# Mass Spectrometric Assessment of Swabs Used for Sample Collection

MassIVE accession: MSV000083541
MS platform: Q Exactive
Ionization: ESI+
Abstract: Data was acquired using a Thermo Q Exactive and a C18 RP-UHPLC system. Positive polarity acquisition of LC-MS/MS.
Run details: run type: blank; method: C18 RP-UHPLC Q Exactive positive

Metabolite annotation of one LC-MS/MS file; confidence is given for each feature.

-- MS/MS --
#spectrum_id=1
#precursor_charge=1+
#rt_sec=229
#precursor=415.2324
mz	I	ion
125.0962	1000
97.1012	869	C7H13+
189.1122	608	C9H17O4+
83.0857	289	C6H11+
227.1280	277	C12H19O4+
107.0856	240	C8H11+
415.2341	237	precursor
55.0547	209	C4H7+
69.0339	160	C4H5O+
135.0805	104	C9H11O+
Call: The ion is C21H35O8+. Estimated probability 0.94.

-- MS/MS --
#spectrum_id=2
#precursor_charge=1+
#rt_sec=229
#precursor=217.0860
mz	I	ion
217.0862	1000	precursor
156.0570	347	C11H8O+•
202.0625	203	C12H10O3+•
175.0755	177	C11H11O2+ (loss of C2H2O)
184.0518	98	C12H8O2+•
143.0703	85
69.0702	54	C5H9+
159.1169	38
157.1012	38
97.1012	35
Call: The ion is C13H13O3+. Estimated probability 0.96.

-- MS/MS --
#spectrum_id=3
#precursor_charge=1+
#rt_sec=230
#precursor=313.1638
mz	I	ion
125.0961	1000
125.0598	983	C7H9O2+
97.1012	818	C7H13+
189.1123	775	C9H17O4+
81.0701	725	C6H9+
313.1632	681	precursor
97.0648	610	C6H9O+
295.1541	309	C16H23O5+ (loss of H2O)
107.0492	301	C7H7O+
137.0598	292	C8H9O2+
Call: The ion is C16H25O6+. Estimated probability 0.98.

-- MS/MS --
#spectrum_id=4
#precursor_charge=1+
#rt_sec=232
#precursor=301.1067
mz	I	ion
301.1067	1000	precursor
124.0521	706	C7H8O2+•
123.0442	334	C7H7O2+
269.0808	280	C16H13O4+ (loss of CH4O)
241.0859	239	C15H13O3+ (loss of C2H4O2)
283.0966	234	C17H15O4+ (loss of H2O)
177.0549	221	C10H9O3+
149.0600	197	C9H9O2+
181.0648	185	C13H9O+
95.0493	137	C6H7O+
Call: The ion is C17H17O5+. Estimated probability 1.00.

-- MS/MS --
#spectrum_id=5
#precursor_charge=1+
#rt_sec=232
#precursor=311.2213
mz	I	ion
107.0856	1000	C8H11+
125.0962	721
123.0805	674	C8H11O+
105.0699	622	C8H9+
71.0495	608	C4H7O+
193.1589	598	C13H21O+
127.1118	587	C8H15O+
93.0699	579	C7H9+
155.1069	571	C9H15O2+
99.0805	540	C6H11O+
Call: The ion is C18H31O4+. Estimated probability 1.00.

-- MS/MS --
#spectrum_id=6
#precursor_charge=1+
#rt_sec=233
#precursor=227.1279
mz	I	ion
227.1274	1000	precursor
125.0962	629
97.1013	466	C7H13+
189.1123	292	C9H17O4+ (loss of C3H2)
67.0546	232	C5H7+
107.0857	224	C8H11+
163.1118	191	C11H15O+ (loss of CH2O2 + H2O)
55.0548	186	C4H7+
81.0701	173	C6H9+
79.0544	154	C6H7+
Call: The ion is C12H19O4+. Estimated probability 1.00.

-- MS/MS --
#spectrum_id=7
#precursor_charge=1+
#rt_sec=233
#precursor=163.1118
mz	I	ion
163.1118	1000	precursor
145.1012	559	C11H13+ (loss of H2O)
105.0336	530	C7H5O+ (loss of C4H10)
93.0699	434	C7H9+ (loss of C4H6O)
107.0855	418	C8H11+ (loss of C3H4O)
135.1168	313	C10H15+ (loss of CO)
79.0544	287	C6H7+ (loss of C5H8O)
117.0699	267	C9H9+ (loss of C2H6O)
105.0699	187	C8H9+ (loss of C3H6O)
107.0492	181	C7H7O+ (loss of C4H8)
Call: The ion is C11H15O+. Estimated probability 1.00.

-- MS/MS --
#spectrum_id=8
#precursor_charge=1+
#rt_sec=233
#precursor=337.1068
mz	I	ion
337.1071	1000	precursor
305.0809	340	C19H13O4+ (loss of CH4O)
109.0652	207	C7H9O+
123.0804	187	C8H11O+
95.0859	168
125.0960	159
81.0701	156	C6H9+
99.0445	153	C5H7O2+
135.0802	147	C9H11O+
277.0857	146	C18H13O3+ (loss of C2H4O2)
Call: The ion is C20H17O5+. Estimated probability 0.98.

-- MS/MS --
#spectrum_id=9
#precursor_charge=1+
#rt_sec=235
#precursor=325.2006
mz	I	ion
325.1993	1000	precursor
99.0440	343	C5H7O2+
123.0806	305	C8H11O+
153.0911	289	C9H13O2+
95.0854	277	C7H11+
135.0804	263	C9H11O+
71.0495	254	C4H7O+
125.0961	249
307.1873	237
93.0698	234	C7H9+
Call: The ion is C18H29O5+. Estimated probability 1.00.

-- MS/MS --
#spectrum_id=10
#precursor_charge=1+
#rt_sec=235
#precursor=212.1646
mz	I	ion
212.1647	1000	precursor
166.1591	940	C11H20N+ (loss of CH2O2)
149.1326	657	C11H17+ (loss of CH5NO2)
83.0857	470	C6H11+
107.0856	359	C8H11+
81.0701	338	C6H9+
69.0702	333	C5H9+
93.0699	321	C7H9+
167.1431	200	C11H19O+ (loss of CH3NO)
111.0805	191	C7H11O+
Call: Level 3: related to the [M+H-H2O]+ ion of Dodecanedioic acid, O=C(O)CCCCCCCCCCC(=O)O, with +HN -O (-0.9840 Da). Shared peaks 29, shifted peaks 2. Ion formula C12H22NO2+. Most simply O replaced by NH (such as acid to amide), position undetermined. Treat the relationship as a lead only.

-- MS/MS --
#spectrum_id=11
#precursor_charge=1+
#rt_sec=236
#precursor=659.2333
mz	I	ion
181.0496	1000	C9H9O4+
415.1390	221	C22H23O8+
233.0811	164	C13H13O4+
167.0703	148	C9H11O3+
279.0854	126
235.0961	112	C13H15O4+
81.0336	106	C5H5O+
261.0755	76	C14H13O5+
221.0801	76	C12H13O4+
79.0544	74	C6H7+
Call: Likely formula C33H38O14 ([M+H]+, ion C33H39O14+). Class: Furanoid lignans. Estimated probability 0.95.

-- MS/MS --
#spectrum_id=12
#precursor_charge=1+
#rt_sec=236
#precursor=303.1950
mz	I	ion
303.1958	1000	precursor
285.1852	317	C19H25O2+ (loss of H2O)
151.0395	308	C8H7O3+
81.0701	288	C6H9+
137.0597	228	C8H9O2+
135.0804	157	C9H11O+
175.1121	143	C12H15O+
107.0856	138	C8H11+
267.1747	137	C19H23O+ (loss of 2 H2O)
145.1015	136	C11H13+
Call: Level 4: C19H27O3+.

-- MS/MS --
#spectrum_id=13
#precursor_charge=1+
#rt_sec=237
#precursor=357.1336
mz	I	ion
307.0963	1000	C19H15O4+ (loss of CH6O2)
137.0598	894	C8H9O2+
289.0854	580	C19H13O3+ (loss of CH8O3)
321.1122	517	C20H17O4+ (loss of 2 H2O)
81.0701	497	C6H9+
165.0547	453	C9H9O3+
261.0910	396	C18H13O2+ (loss of C2H8O4)
339.1229	362	C20H19O5+ (loss of H2O)
357.1327	320	precursor
279.1019	316	C18H15O3+ (loss of C2H6O3)
Call: The ion is C20H21O6+. Estimated probability 1.00.

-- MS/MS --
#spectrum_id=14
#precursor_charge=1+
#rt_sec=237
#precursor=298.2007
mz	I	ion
107.0492	1000	C7H7O+
121.0284	508	C7H5O2+
298.2010	405	precursor
159.0806	258	C11H11O+
123.0441	167	C7H7O2+
108.0525	158
109.0649	146	C7H9O+
133.0649	146	C9H9O+
185.0962	133	C13H13O+
172.1332	114	C9H18NO2+
Call: The ion is C16H28NO4+. Estimated probability 0.99.

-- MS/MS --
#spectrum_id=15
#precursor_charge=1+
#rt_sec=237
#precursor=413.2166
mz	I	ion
123.0805	1000	C8H11O+
151.0755	723	C9H11O2+
125.0962	606
95.0856	604	C7H11+
81.0701	551	C6H9+
413.2187	538	precursor
97.1012	533	C7H13+
189.1123	295	C9H17O4+
107.0856	206	C8H11+
83.0857	175	C6H11+
Call: Ion formula probably C21H33O8+. Another ion of the same compound would help confirm this. Estimated probability 0.83.

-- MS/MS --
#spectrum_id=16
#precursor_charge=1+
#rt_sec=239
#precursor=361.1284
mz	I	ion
329.1018	1000	C18H17O6+ (loss of CH4O)
179.0704	484	C10H11O3+
333.1333	316	C18H21O6+ (loss of CO)
207.0654	263	C11H11O4+
330.1073	171
167.0706	151	C9H11O3+
147.0442	142	C9H7O2+
361.1264	130	precursor
269.0807	118	C16H13O4+ (loss of C3H8O3)
175.0394	109	C10H7O3+
Call: Likely formula C19H20O7 ([M+H]+, ion C19H21O7+). Estimated probability 0.74.

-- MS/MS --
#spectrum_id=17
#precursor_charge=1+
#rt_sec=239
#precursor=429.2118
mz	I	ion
139.0755	1000	C8H11O2+
167.0705	655	C9H11O3+
125.0962	479
97.1013	391	C7H13+
189.1123	242	C9H17O4+
429.2123	212	precursor
93.0700	202	C7H9+
111.0805	200	C7H11O+
227.1279	172	C12H19O4+
125.0598	169	C7H9O2+
Call: The ion is C21H33O9+. Estimated probability 0.95.

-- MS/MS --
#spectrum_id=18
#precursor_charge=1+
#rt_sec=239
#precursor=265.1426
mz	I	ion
265.1426	1000	precursor
111.0441	209	C6H7O2+
175.0756	175	C11H11O2+ (loss of C4H10O2)
247.1328	170	C15H19O3+ (loss of H2O)
193.0864	169	C11H13O3+ (loss of C4H8O)
93.0701	165	C7H9+
147.0801	163	C10H11O+
159.1172	156	C12H15+
145.1013	151	C11H13+
95.0492	140	C6H7O+
Call: The ion is C15H21O4+. Estimated probability 1.00.

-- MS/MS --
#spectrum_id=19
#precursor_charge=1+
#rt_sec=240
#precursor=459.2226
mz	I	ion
151.0755	1000	C9H11O2+
125.0961	804
179.0703	716	C10H11O3+
97.1012	529	C7H13+
123.0806	482	C8H11O+
189.1126	375	C9H17O4+
107.0856	299	C8H11+
227.1276	289	C12H19O4+
89.0598	217	C4H9O2+
81.0702	195	C6H9+
Call: Likely formula C22H34O10 ([M+H]+, ion C22H35O10+). Estimated probability 0.83.

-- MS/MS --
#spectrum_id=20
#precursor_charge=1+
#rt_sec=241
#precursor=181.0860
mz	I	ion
135.0805	1000	C9H11O+ (loss of CH2O2)
163.0755	437	C10H11O2+ (loss of H2O)
99.0441	395	C5H7O2+ (loss of C5H6O)
181.0861	306	precursor
121.0648	283	C8H9O+ (loss of C2H4O2)
107.0856	167	C8H11+ (loss of C2H2O3)
93.0699	121
107.0492	84
95.0492	67
117.0700	67
Call: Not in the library, but it fragments like Phloroglucinol (Oc1cc(O)cc(O)c1) offset by +54.0470 = +C4H6. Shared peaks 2, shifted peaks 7. Formula C10H12O3, [M+H]+. The formula is firmer than the structure.

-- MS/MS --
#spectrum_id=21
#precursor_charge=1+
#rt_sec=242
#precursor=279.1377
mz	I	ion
279.1375	1000	precursor
223.0756	429	C15H11O2+ (loss of C4H8)
237.0911	283	C16H13O2+ (loss of C3H6)
261.1273	189	C19H17O+ (loss of H2O)
251.1069	188	C17H15O2+ (loss of C2H4)
211.0755	143	C14H11O2+ (loss of C5H8)
225.0912	81	C15H13O2+ (loss of C4H6)
197.0598	79	C13H9O2+ (loss of C6H10)
238.0978	69
199.0754	66	C13H11O2+ (loss of C6H8)
Call: The ion is C19H19O2+. Estimated probability 1.00.

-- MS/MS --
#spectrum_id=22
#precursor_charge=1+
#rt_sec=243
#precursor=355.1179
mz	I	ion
323.0913	1000	C19H15O5+ (loss of CH4O)
355.1175	402	precursor
295.0962	392	C18H15O4+ (loss of C2H4O2)
245.0810	354	C14H13O4+
121.0285	279	C7H5O2+
252.0781	260	C16H12O3+•
267.1014	258	C17H15O3+ (loss of C3H4O3)
55.0184	146	C3H3O+
327.1218	128	C19H19O5+ (loss of CO)
249.0905	124	C17H13O2+
Call: Likely formula C20H18O6 ([M+H]+, ion C20H19O6+). Estimated probability 0.75.
Chance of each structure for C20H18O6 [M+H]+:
- COC1=C(c2ccc(O)cc2)C2(CO2)C(OC)(c2ccc(O)cc2)C1=O: 0.08
- 3-Hydroxyterphenyllin, COc1cc(-c2ccc(O)cc2)c(OC)c(O)c1-c1ccc(O)c(O)c1: 0.03
- not listed: 0.89

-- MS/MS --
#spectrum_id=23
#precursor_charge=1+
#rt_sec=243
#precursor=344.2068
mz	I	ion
326.1962	1000	C17H28NO5+ (loss of H2O)
137.0599	422	C8H9O2+
154.1228	386	C9H16NO+
308.1853	345	C17H26NO4+ (loss of 2 H2O)
95.0856	274	C7H11+
109.0649	265	C7H9O+
81.0701	245	C6H9+
344.2115	243
196.1329	222	C11H18NO2+
140.1069	211	C8H14NO+
Call: Likely formula C17H29NO6 ([M+H]+, ion C17H30NO6+). Estimated probability 0.83.

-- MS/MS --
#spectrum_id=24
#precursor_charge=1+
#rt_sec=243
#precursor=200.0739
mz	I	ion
109.0649	1000	C7H9O+ (loss of C2H5NOS)
155.0163	666	C7H7O2S+ (loss of C2H7N)
91.0543	581	C7H7+
119.0605	340
107.0492	128	C7H7O+ (loss of C2H7NOS)
143.0703	64
157.1011	58
200.0757	57	precursor
95.0492	47	C6H7O+
95.0855	43	C7H11+
Call: The ion is C9H14NO2S+. Class: Benzene and substituted derivatives. Estimated probability 1.00.

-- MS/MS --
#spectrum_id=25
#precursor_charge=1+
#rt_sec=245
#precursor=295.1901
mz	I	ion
209.1176	1000	C12H17O3+ (loss of C5H10O)
295.1885	467	precursor
125.0599	427	C7H9O2+
93.0699	330	C7H9+
95.0855	324	C7H11+
127.1119	311	C8H15O+
107.0857	299	C8H11+
81.0701	291	C6H9+
121.1013	287
163.1115	240	C11H15O+
Call: Likely formula C17H26O4 ([M+H]+, ion C17H27O4+). Estimated probability 0.85.

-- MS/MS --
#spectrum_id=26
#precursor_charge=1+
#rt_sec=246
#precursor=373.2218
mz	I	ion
83.0856	1000	C6H11+
97.1012	496	C7H13+
125.0961	490
175.0965	439	C8H15O4+
111.0804	422	C7H11O+
55.0547	343	C4H7+
373.2242	231	precursor
189.1121	214	C9H17O4+
107.0855	180	C8H11+
129.0910	175	C7H13O2+
Call: Ion formula probably C19H33O7+. Estimated probability 0.88.

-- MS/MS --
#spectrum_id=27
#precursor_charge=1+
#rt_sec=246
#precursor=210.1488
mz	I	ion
71.0858	1000	C5H11+
99.0805	779	C6H11O+
210.1486	450	precursor
99.0441	360	C5H7O2+
149.0601	336
121.0648	253	C8H9O+ (loss of C4H11NO)
93.0700	218	C7H9+
133.1013	213	C10H13+ (loss of C2H7NO2)
135.1169	211	C10H15+ (loss of C2H5NO2)
123.0804	194	C8H11O+ (loss of C4H9NO)
Call: The ion is C12H20NO2+. Estimated probability 0.94.

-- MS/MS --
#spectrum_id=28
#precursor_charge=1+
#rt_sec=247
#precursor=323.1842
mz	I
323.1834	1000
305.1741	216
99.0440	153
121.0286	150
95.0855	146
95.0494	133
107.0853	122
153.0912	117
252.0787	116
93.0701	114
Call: No confident match or formula.

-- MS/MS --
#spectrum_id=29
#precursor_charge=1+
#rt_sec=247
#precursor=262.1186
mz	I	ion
262.1173	1000	precursor
136.0506	279	C6H6N3O+
175.0756	145	C11H11O2+ (loss of C2H5N3O)
180.0404	120	C7H6N3O3+ (loss of C6H10)
216.1136	78	C12H14N3O+ (loss of CH2O2)
95.0855	66	C7H11+
234.1240	65	C12H16N3O2+ (loss of CO)
206.0564	51	C9H8N3O3+ (loss of C4H8)
192.0777	50	C9H10N3O2+ (loss of C4H6O)
162.0300	50	C7H4N3O2+
Call: Likely formula C13H15N3O3 ([M+H]+, ion C13H16N3O3+). Estimated probability 0.94.

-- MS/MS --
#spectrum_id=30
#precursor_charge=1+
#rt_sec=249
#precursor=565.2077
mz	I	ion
167.0704	1000	C9H11O3+
191.0704	323	C11H11O3+
133.0283	310	C8H5O2+
181.0496	300	C9H9O4+
137.0599	181	C8H9O2+
337.1083	164	C20H17O5+
151.0755	152	C9H11O2+
91.0542	121	C7H7+
165.0551	119	C9H9O3+
329.1027	113	C18H17O6+
Call: The ion is C31H33O10+. Estimated probability 0.93.

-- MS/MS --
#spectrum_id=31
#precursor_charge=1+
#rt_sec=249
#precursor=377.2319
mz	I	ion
377.2324	1000	precursor
125.0963	549
127.1118	440	C8H15O+
99.0442	381	C5H7O2+
149.0965	330	C10H13O+
155.1070	315	C9H15O2+
107.0856	301	C8H11+
109.0649	298	C7H9O+
71.0495	286	C4H7O+
95.0856	276	C7H11+
Call: Ion formula probably C22H33O5+. Estimated probability 0.84.

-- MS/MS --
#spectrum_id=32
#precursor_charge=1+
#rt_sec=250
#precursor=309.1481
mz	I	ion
137.0598	1000	C8H9O2+
309.1491	950	precursor
162.0676	912	C10H10O2+•
133.0648	854	C9H9O+
107.0492	778	C7H7O+
235.0755	648	C16H11O2+ (loss of C4H10O)
161.0598	540	C10H9O2+
147.0441	323	C9H7O2+
185.0961	318	C13H13O+
147.0804	301	C10H11O+
Call: The ion is C20H21O3+. Estimated probability 0.98.

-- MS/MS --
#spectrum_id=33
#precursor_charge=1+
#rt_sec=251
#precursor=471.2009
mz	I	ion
309.1482	1000	C20H21O3+
137.0598	214	C8H9O2+
133.0649	177	C9H9O+
162.0678	168	C10H10O2+•
161.0598	140	C10H9O2+
107.0492	140	C7H7O+
235.0756	118	C16H11O2+
310.1521	108
185.0959	99	C13H13O+
151.0755	91	C9H11O2+
Call: Ion formula probably C26H31O8+. Estimated probability 0.75.

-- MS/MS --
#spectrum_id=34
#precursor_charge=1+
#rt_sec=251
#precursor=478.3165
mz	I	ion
478.3175	1000	precursor
460.3079	170	C27H42NO5+ (loss of H2O)
125.0963	115
107.0857	105	C8H11+
99.0443	83	C5H7O2+
109.0649	81	C7H9O+
137.0599	81	C8H9O2+
81.0702	70	C6H9+
93.0700	68	C7H9+
95.0857	67	C7H11+
Call: The ion is C27H44NO6+. Estimated probability 0.92.

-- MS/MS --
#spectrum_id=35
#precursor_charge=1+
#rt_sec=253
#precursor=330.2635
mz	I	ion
158.1541	1000	C9H20NO+
81.0701	115	C6H9+
295.2263	80	C18H31O3+ (loss of H2O + NH3)
330.2650	58	precursor
83.0857	58	C6H11+
156.1749	53	C10H22N+
67.0547	51	C5H7+
159.1583	50
315.0856	49
105.0337	47	C7H5O+
Call: Likely formula C18H35NO4 ([M+H]+, ion C18H36NO4+). Estimated probability 0.73.

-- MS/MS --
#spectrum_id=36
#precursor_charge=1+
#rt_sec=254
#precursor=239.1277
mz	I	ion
105.0336	1000	C7H5O+
163.0755	581	C10H11O2+ (loss of C3H8O2)
239.1272	230	precursor
59.0496	109	C3H7O+
95.0492	84	C6H7O+
95.0858	80	C7H11+
93.0699	72	C7H9+
119.0857	66	C9H11+
192.1385	63
81.0700	55	C6H9+
Call: Likely formula C13H18O4 ([M+H]+, ion C13H19O4+). Class: Benzene and substituted derivatives. Estimated probability 0.96.

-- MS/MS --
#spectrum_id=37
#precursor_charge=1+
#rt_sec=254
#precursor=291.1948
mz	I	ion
291.1956	1000	precursor
205.1225	594	C13H17O2+ (loss of C5H10O)
273.1852	289	C18H25O2+ (loss of H2O)
163.1119	263	C11H15O+
99.0441	167	C5H7O2+
95.0857	146	C7H11+
145.1014	142	C11H13+
187.1117	142	C13H15O+
119.0856	134	C9H11+
109.0649	134	C7H9O+
Call: The ion is C18H27O3+. Estimated probability 1.00.

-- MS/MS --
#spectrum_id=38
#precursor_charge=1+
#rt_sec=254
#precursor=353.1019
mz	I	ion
353.1023	1000	precursor
265.0859	357	C17H13O3+ (loss of C3H4O3)
325.1063	304	C19H17O5+ (loss of CO)
293.0819	302	C18H13O4+ (loss of C2H4O2)
99.0441	296	C5H7O2+
209.1176	280
237.0909	271	C16H13O2+
125.0961	266
81.0701	215	C6H9+
121.1013	215
Call: Likely formula C20H16O6 ([M+H]+, ion C20H17O6+). Estimated probability 0.71.
